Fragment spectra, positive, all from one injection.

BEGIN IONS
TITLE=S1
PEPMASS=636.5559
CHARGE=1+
601.5190 100 C39H69O4+ loss of H2O + NH3
339.2897 56 C21H39O3+
313.2744 40 C19H37O3+
636.5560 23 C39H74NO5+ (precursor)
337.2746 20 C21H37O3+
619.5303 18 C39H71O5+ loss of NH3
363.2903 7 C23H39O3+
365.3058 5 C23H41O3+
311.2585 5 C19H35O3+
289.2528 5 C20H33O+
263.2379 3
245.2266 3
271.2422 3
265.2528 2
135.1172 1
121.1018 1
527.4832 1
247.2423 1
END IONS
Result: DG 36:3, C39H70O5, [M+NH4]+; diacylglycerol by its class-specific fragments. tR 470 s.

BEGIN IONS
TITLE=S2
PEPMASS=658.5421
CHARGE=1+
658.5402 100 C41H72NO5+ (precursor)
311.2577 45 C19H35O3+
641.5116 33 C41H69O5+ loss of NH3
337.2732 24 C21H37O3+
623.5040 21 C41H67O4+ loss of H2O + NH3
339.2882 13 C21H39O3+
361.2719 9 C23H37O3+
387.2895 9 C25H39O3+
313.2585 8
335.2551 5
287.2332 4
389.3070 4 C25H41O3+
269.2265 3 C20H29+
203.1783 3 C15H23+
285.2207 3 C20H29O+
359.2593 3 C23H35O3+
363.2906 3 C23H39O3+
295.2383 2
END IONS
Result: [M+NH4]+ of DG 38:6, C41H68O5 (rule-based lipid annotation). tR 440 s.

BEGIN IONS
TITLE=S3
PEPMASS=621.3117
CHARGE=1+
621.3123 100 C33H51O7P2+ (precursor)
509.1867 24 C25H35O7P2+
565.2472 20 C29H43O7P2+ loss of C4H8
453.1233 7 C21H27O7P2+
335.1756 5
223.0509 4 C11H12O3P+
279.1128 4
271.2050 4 C19H27O+
433.1530 2 C19H31O7P2+
215.1447 1
377.0925 1 C15H23O7P2+
241.1984 1
243.1733 1
241.0633 1
321.0337 1
297.1274 1
213.1644 1
END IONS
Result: Likely formula C33H50O7P2 ([M+H]+, ion C33H51O7P2+). Class: Benzene and substituted derivatives. tR 299 s.
Structure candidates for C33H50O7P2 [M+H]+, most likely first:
- CC(C)(C)c1ccc(OP2OCC3(CO2)COP(=O)(Oc2ccc(C(C)(C)C)cc2C(C)(C)C)OC3)c(C(C)(C)C)c1 0.30
- CC(C)(C)c1ccc(OP2(=O)OCC3(CO2)COP(=O)(c2ccc(C(C)(C)C)cc2C(C)(C)C)OC3)c(C(C)(C)C)c1 (in silico) 0.04
- none of these 0.66

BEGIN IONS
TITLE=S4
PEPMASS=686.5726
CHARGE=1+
686.5717 100 C43H76NO5+ (precursor)
669.5447 45 C43H73O5+ loss of NH3
365.3051 30 C23H41O3+
651.5345 24 C43H71O4+ loss of H2O + NH3
313.2729 18 C19H37O3+
363.2884 12 C23H39O3+
339.2844 12
361.2745 7 C23H37O3+
413.3043 7 C27H41O3+
287.2393 5
269.2259 4 C20H29+
311.2596 3 C19H35O3+
203.1801 2 C15H23+
391.2834 2 C24H39O4+
321.2585 2 C24H33+
389.3061 2 C25H41O3+
337.2773 2
387.2892 2 C25H39O3+
END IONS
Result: Level 3: DG 40:6 | C43H72O5 | [M+NH4]+. tR 466 s.

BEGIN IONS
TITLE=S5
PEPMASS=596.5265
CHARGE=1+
561.4864 100 C36H65O4+ loss of H2O + NH3
327.2888 81 C20H39O3+
596.5229 69 C36H70NO5+ (precursor)
339.2888 49 C21H39O3+
311.2575 22 C19H35O3+
325.2722 20 C20H37O3+
309.2397 17
299.2560 16 C18H35O3+
297.2403 16 C18H33O3+
313.2711 12
579.4973 9 C36H67O5+ loss of NH3
337.2733 4 C21H37O3+
323.2581 4
353.3060 1
121.1023 1
251.2368 1
135.1161 1
217.1958 1
END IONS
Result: Fragments are those of a diacylglycerol. Mass fits DG 33:2, C36H66O5, as [M+NH4]+. tR 447 s.

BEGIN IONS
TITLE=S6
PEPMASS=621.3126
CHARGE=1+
621.3105 100 C33H51O7P2+ (precursor)
509.1853 47 C25H35O7P2+
565.2487 33 C29H43O7P2+ loss of C4H8
453.1233 15 C21H27O7P2+
335.1776 10
223.0514 9 C11H12O3P+
279.1143 9 C15H20O3P+
271.2057 7 C19H27O+
433.1538 3 C19H31O7P2+
215.1424 3 C15H19O+
397.0596 3 C17H19O7P2+
243.1746 1
297.1247 1
241.0622 1
241.1947 1
213.1632 1
377.0910 1
205.0400 1
END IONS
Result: Likely formula C33H50O7P2 ([M+H]+, ion C33H51O7P2+). Class: Benzene and substituted derivatives. tR 280 s.
Structure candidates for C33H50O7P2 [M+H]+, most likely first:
- CC(C)(C)c1ccc(OP2OCC3(CO2)COP(=O)(Oc2ccc(C(C)(C)C)cc2C(C)(C)C)OC3)c(C(C)(C)C)c1 0.30
- CC(C)(C)c1ccc(OP2(=O)OCC3(CO2)COP(=O)(c2ccc(C(C)(C)C)cc2C(C)(C)C)OC3)c(C(C)(C)C)c1 (in silico) 0.04
- none of these 0.66

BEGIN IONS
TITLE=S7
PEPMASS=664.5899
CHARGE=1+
629.5486 100 C41H73O4+ loss of H2O + NH3
339.2887 69 C21H39O3+
365.3043 63 C23H41O3+
647.5599 31 C41H75O5+ loss of NH3
664.5862 20 C41H78NO5+ (precursor)
291.2682 6 C20H35O+
367.3208 5 C23H43O3+
273.2574 4
337.2738 4
265.2521 3
555.5126 3
393.3364 2
311.2577 2
573.5223 2
135.1166 2
247.2417 1
121.1015 1
608.3962 1
END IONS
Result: diacylglycerol; DG 18:1_20:2; C41H74O5; [M+NH4]+. Chain lengths come from the fragments; sn-positions and double-bond positions are open. tR 489 s.

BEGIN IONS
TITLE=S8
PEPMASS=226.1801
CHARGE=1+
226.1792 100 C13H24NO2+ (precursor)
173.1328 34 C13H17+ loss of 2 H2O + NH3
209.1527 31 C13H21O2+ loss of NH3
191.1423 18 C13H19O+ loss of H2O + NH3
131.0831 16
208.1694 15 C13H22NO+ loss of H2O
163.1516 13
143.1543 12
107.0853 10 C8H11+
79.0541 10 C6H7+
81.0713 9
93.0717 9
147.1213 8
149.1320 7 C11H17+ loss of C2H7NO2
184.1011 6
95.0856 6 C7H11+
167.1616 6
109.0982 6
END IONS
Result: Ion formula C13H24NO2+; adduct and structure open. tR 181 s.

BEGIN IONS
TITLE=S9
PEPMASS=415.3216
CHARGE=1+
415.3233 100 C27H43O3+ (precursor)
397.3076 22 C27H41O2+ loss of H2O
295.1928 20
119.0856 16 C9H11+
303.2346 6
379.2980 6 C27H39O+ loss of 2 H2O
355.2189 5
351.2765 4
369.3111 3
296.1952 2
357.3565 2
231.2137 2
370.3317 2
285.1768 2
133.0977 2
131.0878 2
354.3313 2
351.3055 2 C26H39+ loss of CH2O2 + H2O
END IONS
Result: Ion formula C27H43O3+; adduct and structure open. tR 143 s.

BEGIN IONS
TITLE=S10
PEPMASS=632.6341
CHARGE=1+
632.6326 100 C42H82NO2+ (precursor)
264.2683 51 C18H34N+
614.6225 19 C42H80NO+ loss of H2O
282.2791 13 C18H36NO+
252.2687 8 C17H34N+
602.6222 5 C41H80NO+ loss of CH2O
368.3885 3 C24H50NO+
630.6130 1
292.3002 1
END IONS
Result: Ion formula C42H82NO2+; adduct and structure open. Class: Sphingolipids. tR 534 s.

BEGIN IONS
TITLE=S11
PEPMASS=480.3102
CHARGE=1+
480.3103 100 C23H47NO7P+ (precursor)
339.2891 52 C21H39O3+
462.2962 15 C23H45NO6P+ loss of H2O
308.2959 3 C20H38NO+
419.2535 3 C21H40O6P+ loss of C2H7NO
478.7813 2
265.2556 2
62.0634 1
155.0085 1
247.2398 1
184.0706 1
END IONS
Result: Lipid: LPE 18:1 (C23H46NO7P, [M+H]+). tR 108 s.

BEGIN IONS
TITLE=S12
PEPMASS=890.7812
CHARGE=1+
855.7404 100 C55H99O6+ loss of H2O + NH3
890.7747 62 C55H104NO7+ (precursor)
603.5331 54 C39H71O4+
573.4868 52 C37H65O4+
591.4949 21 C37H67O5+
601.5170 17 C39H69O4+
575.5015 16 C37H67O4+
577.5162 15 C37H69O4+
837.7313 14 C55H97O5+ loss of 2 H2O + NH3
873.7463 10
617.5131 9 C39H69O5+
339.2885 7 C21H39O3+
549.4855 6 C35H65O4+
590.4843 5
872.7686 4 C55H102NO6+ loss of H2O
605.5365 4
604.5370 4
619.5231 3
END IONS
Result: Tentative composition C55H104NO7+. tR 560 s.

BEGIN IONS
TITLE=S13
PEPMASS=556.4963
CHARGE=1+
313.2744 100 C19H37O3+
521.4576 76 C33H61O4+ loss of H2O + NH3
556.4938 36 C33H66NO5+ (precursor)
283.2264 21 C17H31O3+
285.2429 20 C17H33O3+
311.2564 11 C19H35O3+
539.4650 5 C33H63O5+ loss of NH3
339.2896 3
257.2106 3
239.2349 1
191.1788 1
257.2480 1
END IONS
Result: [M+NH4]+ of DG 30:1, C33H62O5 (rule-based lipid annotation). Sum composition; the individual chains are not resolved. tR 422 s.

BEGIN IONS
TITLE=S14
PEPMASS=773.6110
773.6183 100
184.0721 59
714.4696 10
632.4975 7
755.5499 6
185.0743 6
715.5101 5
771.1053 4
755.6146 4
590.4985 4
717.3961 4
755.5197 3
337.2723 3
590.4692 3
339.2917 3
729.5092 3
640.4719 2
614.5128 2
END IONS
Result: No annotation. tR 315 s.

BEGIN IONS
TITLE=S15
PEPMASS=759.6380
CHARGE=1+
759.6349 100 C43H88N2O6P+ (precursor)
184.0725 49 C5H15NO4P+
618.5540 19
741.6251 4 C43H86N2O5P+ loss of H2O
757.2191 2
124.9990 2
617.5530 2
86.0972 1
END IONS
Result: [M+H]+ of SM 38:1;O2, C43H87N2O6P (rule-based lipid annotation). tR 427 s.

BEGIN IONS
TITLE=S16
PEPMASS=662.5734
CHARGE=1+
339.2888 100 C21H39O3+
627.5348 75 C41H71O4+ loss of H2O + NH3
645.5459 30 C41H73O5+ loss of NH3
363.2897 28 C23H39O3+
289.2526 24 C20H33O+
662.5720 22 C41H76NO5+ (precursor)
341.3048 19 C21H41O3+
271.2419 15 C20H31+
205.1942 6 C15H25+
361.2744 4 C23H37O3+
265.2520 3
287.2369 3
135.1161 3
121.1008 3
247.2413 2
159.1158 2
269.2267 2
173.1314 2
END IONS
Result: Level 3: DG 18:1_20:3 | C41H72O5 | [M+NH4]+. tR 482 s.

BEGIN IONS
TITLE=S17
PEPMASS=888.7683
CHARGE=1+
888.7607 100 C55H102NO7+ (precursor)
589.4810 78 C37H65O5+
603.5335 50 C39H71O4+
591.4960 26 C37H67O5+
871.7374 24 C55H99O7+ loss of NH3
601.5173 20 C39H69O4+
853.7269 19 C55H97O6+ loss of H2O + NH3
619.5288 11 C39H71O5+
575.5012 10 C37H67O4+
617.5124 10 C39H69O5+
565.4803 8 C35H65O5+
563.4659 8 C35H63O5+
577.5169 6 C37H69O4+
573.4857 6 C37H65O4+
615.4977 6 C39H67O5+
629.5457 4 C41H73O4+
549.4846 3
547.4686 3
END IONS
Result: Likely formula C55H98O7 ([M+NH4]+, ion C55H102NO7+). Class: Glycerolipids. tR 563 s.

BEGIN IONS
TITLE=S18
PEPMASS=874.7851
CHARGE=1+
874.7860 100 C55H104NO6+ (precursor)
575.5027 61 C37H67O4+
603.5349 36 C39H71O4+
577.5170 9 C37H69O4+
601.5149 7 C39H69O4+
857.7604 4 C55H101O6+ loss of NH3
549.4885 2
605.5466 2
551.5012 2
339.2893 2
629.5490 1
604.5453 1
265.2523 1
END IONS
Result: Lipid: TG 52:3 (C55H100O6, [M+NH4]+). tR 672 s.

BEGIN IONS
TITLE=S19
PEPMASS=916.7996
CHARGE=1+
916.7924 100 C57H106NO7+ (precursor)
617.5130 82 C39H69O5+
603.5341 42 C39H71O4+
899.7688 34 C57H103O7+ loss of NH3
591.4978 29 C37H67O5+
629.5497 19 C41H73O4+
575.5024 15 C37H67O4+
619.5293 14 C39H71O5+
881.7585 13 C57H101O6+ loss of H2O + NH3
601.5195 11 C39H69O4+
577.5159 9 C37H69O4+
643.5314 6 C41H71O5+
593.5114 5 C37H69O5+
565.4816 4 C35H65O5+
589.4814 4 C37H65O5+
631.5657 4 C41H75O4+
339.2882 3
645.5436 2
END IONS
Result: Likely formula C57H102O7 ([M+NH4]+, ion C57H106NO7+). Class: Glycerolipids. tR 579 s.

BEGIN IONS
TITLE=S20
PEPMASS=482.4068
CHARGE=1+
482.4047 100 C25H56NO7+ (precursor)
283.1750 87 C12H27O7+
465.3781 36 C25H53O7+ loss of NH3
133.0861 20
89.0604 12
177.1119 11
239.1487 3
195.1225 3
221.1383 2
480.8763 1
265.1615 1
282.2774 1
END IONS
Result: Likely formula C25H52O7 ([M+NH4]+, ion C25H56NO7+). Class: Organooxygen compounds. tR 128 s.
Structure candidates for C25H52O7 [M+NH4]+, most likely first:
- CCCCCCCCCCCCCOCCOCCOCCOCCOCCOCCO 0.22
- CCCCCCCCCCCC(C)OCCOCCOCCOCCOCCOCCO (in silico) 0.10
- none of these 0.68

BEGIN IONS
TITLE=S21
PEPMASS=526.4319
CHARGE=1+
526.4329 100 C27H60NO8+ (precursor)
327.2025 61 C14H31O8+
133.0860 16
509.4059 15 C27H57O8+ loss of NH3
177.1118 8
89.0608 8
283.1754 3 C12H27O7+
221.1387 2
239.1490 2
341.3021 1
524.7546 1
309.1895 1
END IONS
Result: Likely formula C27H56O8 ([M+NH4]+, ion C27H60NO8+). Class: Organooxygen compounds. tR 118 s.

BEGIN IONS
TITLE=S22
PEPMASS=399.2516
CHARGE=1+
399.2498 100 C18H40O7P+ (precursor)
299.1615 75 C12H28O6P+ (*OP(=O)(OCCOCCCC)OCCOCCCC)
199.0722 56 C6H16O5P+
101.0966 9 C6H13O+ (*CCOCCCC)
57.0725 6
143.0094 6 C2H8O5P+
243.0982 3 C8H20O6P+
83.0866 3
98.9842 3 H4O4P+
55.0571 3
225.0882 2 C8H18O5P+
124.9994 2 C2H6O4P+
343.1896 1
298.2145 1
END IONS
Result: Tri(butoxyethyl)phosphate, C18H39O7P, [M+H]+, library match (level 2). SMILES CCCCOCCOP(=O)(OCCOCCCC)OCCOCCCC. (Organic acids and derivatives / Organic phosphoric acids and derivatives). tR 70 s.

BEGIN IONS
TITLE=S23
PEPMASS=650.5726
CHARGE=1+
615.5351 100 C40H71O4+ loss of H2O + NH3
650.5721 75 C40H76NO5+ (precursor)
327.2891 64 C20H39O3+
633.5460 34 C40H73O5+ loss of NH3
632.6348 26
313.2730 21 C19H37O3+
377.3055 16 C24H41O3+
339.2884 15 C21H39O3+
363.2882 13 C23H39O3+
365.3056 8 C23H41O3+
351.2891 7 C22H39O3+
289.2529 7 C20H33O+
325.2729 6 C20H37O3+
299.2579 6 C18H35O3+
271.2435 5 C20H31+
303.2676 4 C21H35O+
391.3231 4
353.3071 4
END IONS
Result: DG 37:3, C40H72O5, [M+NH4]+; diacylglycerol by its class-specific fragments. tR 481 s.

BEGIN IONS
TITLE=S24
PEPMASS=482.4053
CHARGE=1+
482.4050 100 C25H56NO7+ (precursor)
283.1751 70 C12H27O7+
465.3792 24 C25H53O7+ loss of NH3
133.0858 14
89.0602 9
177.1122 9
239.1489 3
195.1214 2
331.1464 1
235.1479 1
221.1392 1
END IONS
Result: Likely formula C25H52O7 ([M+NH4]+, ion C25H56NO7+). Class: Organooxygen compounds. tR 118 s.
Structure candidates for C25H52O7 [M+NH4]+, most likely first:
- CCCCCCCCCCCCCOCCOCCOCCOCCOCCOCCO 0.22
- CCCCCCCCCCCC(C)OCCOCCOCCOCCOCCOCCO (in silico) 0.10
- none of these 0.68

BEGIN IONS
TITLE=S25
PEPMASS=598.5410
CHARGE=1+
563.5038 100 C36H67O4+ loss of H2O + NH3
339.2904 35 C21H39O3+
299.2586 33 C18H35O3+
598.5417 26 C36H72NO5+ (precursor)
313.2744 25 C19H37O3+
327.2905 19 C20H39O3+
325.2746 17 C20H37O3+
311.2586 12 C19H35O3+
581.5155 9 C36H69O5+ loss of NH3
END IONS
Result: Level 3: DG 33:1 | C36H68O5 | [M+NH4]+. Only the total of carbons and double bonds is known. tR 465 s.

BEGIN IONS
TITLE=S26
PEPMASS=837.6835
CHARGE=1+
837.6799 100 C47H95N2NaO6P+ (precursor)
778.6080 22 C44H86NNaO6P+ loss of C3H9N
654.6152 11
632.6309 1
835.0057 1
END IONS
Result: Lipid SM 42:1;O2 (C47H95N2O6P, [M+Na]+); chains and positions are not fixed. tR 473 s.

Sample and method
Sample origin: Homo sapiens
Study design: Lipidomics of HuH-7_Lok liver cell lines with stable overexpression or shRNA knockdown of NAFLD-associated genes such as PNPLA3, GCKR, PPP1R3B and TM6SF2. All cells were loaded with oleate-BSA before collection. The design compares modified lines with vector or non-targeting controls.
Genotype: vector control
Strain: HuH-7_Lok
Medium: delipidated serum DMEM
Treatment: BSA-oleate
Dose: 200 µM oleate for 24 h
Material: HuH-7_Lok liver cell line cells
Data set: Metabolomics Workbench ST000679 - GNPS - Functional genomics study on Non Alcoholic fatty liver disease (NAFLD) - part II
